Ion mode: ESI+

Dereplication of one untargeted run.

Spectrum(spectrum=1, pepmass=391.2114, charge="1+", rtS=607, peaks={81.0699: (81, "C6H9+"), 83.0855: (33, "C6H11+"), 93.0697: (58, "C7H9+"), 95.0854: (100, "C7H11+"), 105.0697: (57, "C8H9+"), 107.0853: (75, "C8H11+"), 109.0647: (30, "C7H9O+"), 109.1010: (83, "C8H13+"), 119.0853: (63, "C9H11+"), 121.1009: 63, 123.1165: (46, "C9H15+"), 131.0853: (46, "C10H11+"), 133.1009: 45, 135.1166: (42, "C10H15+"), 143.0852: (34, "C11H11+"), 145.1010: 55, 147.1164: (44, "C11H15+"), 157.1009: (37, "C12H13+"), 159.1167: (41, "C12H15+"), 161.1320: (33, "C12H17+"), 171.1163: (36, "C13H15+"), 173.1325: (32, "C13H17+"), 185.1320: (47, "C14H17+"), 253.1582: (41, "C18H21O+"), 255.1374: (33, "C17H19O2+"), 281.1530: (88, "C19H21O2+"), 299.1635: (34, "C19H23O3+ (loss of C3H8O3)"), 309.1479: (41, "C20H21O3+ (loss of C2H10O3)"), 313.1787: (51, "C20H25O3+ (loss of C2H6O3)"), 327.1582: (38, "C20H23O4+ (loss of C2H8O2)"), 328.2372: 35, 345.2045: (44, "C21H29O4+ (loss of CH2O2)"), 355.2629: 37, 356.2317: 33, 373.2298: 32, 374.2434: 45})
Annotation: The ion is C22H31O6+. Confidence 0.94.

Spectrum(spectrum=2, pepmass=408.2376, charge="1+", rtS=608, peaks={81.0699: (70, "C6H9+"), 85.0648: (100, "C5H9O+"), 93.0697: (52, "C7H9+"), 95.0854: (88, "C7H11+"), 105.0696: (38, "C8H9+"), 107.0854: (71, "C8H11+"), 109.0649: (30, "C7H9O+"), 109.1010: (71, "C8H13+"), 119.0854: (54, "C9H11+"), 121.1009: 55, 123.1167: (52, "C9H15+"), 133.1009: 58, 135.1168: (45, "C10H15+"), 141.1271: (38, "C9H17O+"), 145.1010: 54, 147.1165: (47, "C11H15+"), 149.1323: (29, "C11H17+"), 157.1009: (31, "C12H13+"), 159.1164: (44, "C12H15+"), 161.1325: (30, "C12H17+"), 171.1165: (31, "C13H15+"), 173.1321: (34, "C13H17+"), 185.1319: (37, "C14H17+"), 281.1528: (44, "C19H21O2+"), 327.2304: 36, 341.2114: 29, 345.2426: 33, 355.2253: 49, 355.2632: 77, 359.2231: 33, 367.1875: 58, 373.1837: 40, 373.2354: 81, 373.2744: 80, 390.2031: (40, "C22H30O6+•"), 391.2466: 42})
Annotation: C22H34NO6+; most likely C22H30O6 as [M+NH4]+. No structure assigned. Confidence 0.97.

Spectrum(spectrum=3, pepmass=552.3528, charge="1+", rtS=609, peaks={79.0542: (9, "C6H7+"), 81.0699: (15, "C6H9+"), 91.0540: (8, "C7H7+"), 93.0697: (15, "C7H9+"), 95.0854: (24, "C7H11+"), 97.0649: (9, "C6H9O+"), 104.1069: 8, 105.0698: (12, "C8H9+"), 107.0854: (19, "C8H11+"), 109.0646: (11, "C7H9O+"), 109.1009: (24, "C8H13+"), 119.0853: (15, "C9H11+"), 121.1009: 18, 123.1166: (14, "C9H15+"), 125.0959: (8, "C8H13O+"), 131.0860: (8, "C10H11+"), 133.1008: 18, 135.0804: (8, "C9H11O+"), 135.1167: (13, "C10H15+"), 137.1321: (8, "C10H17+"), 145.1010: 15, 147.1166: (14, "C11H15+"), 149.0957: (9, "C10H13O+"), 149.1321: (9, "C11H17+"), 159.1166: (12, "C12H15+"), 161.0957: (8, "C11H13O+"), 161.1323: (9, "C12H17+"), 173.1321: (12, "C13H17+"), 187.1478: (8, "C14H19+"), 381.2762: 46, 381.3163: 8, 407.2937: (9, "C28H39O2+"), 425.3044: (44, "C28H41O3+"), 427.3202: (10, "C28H43O3+"), 453.2976: (16, "C29H41O4+ (loss of CH9NO4)"), 471.3096: (100, "C29H43O5+ (loss of CH7NO3)")})
Annotation: C30H50NO8+; most likely C30H46O8 as [M+NH4]+. No structure assigned. Confidence 0.95.
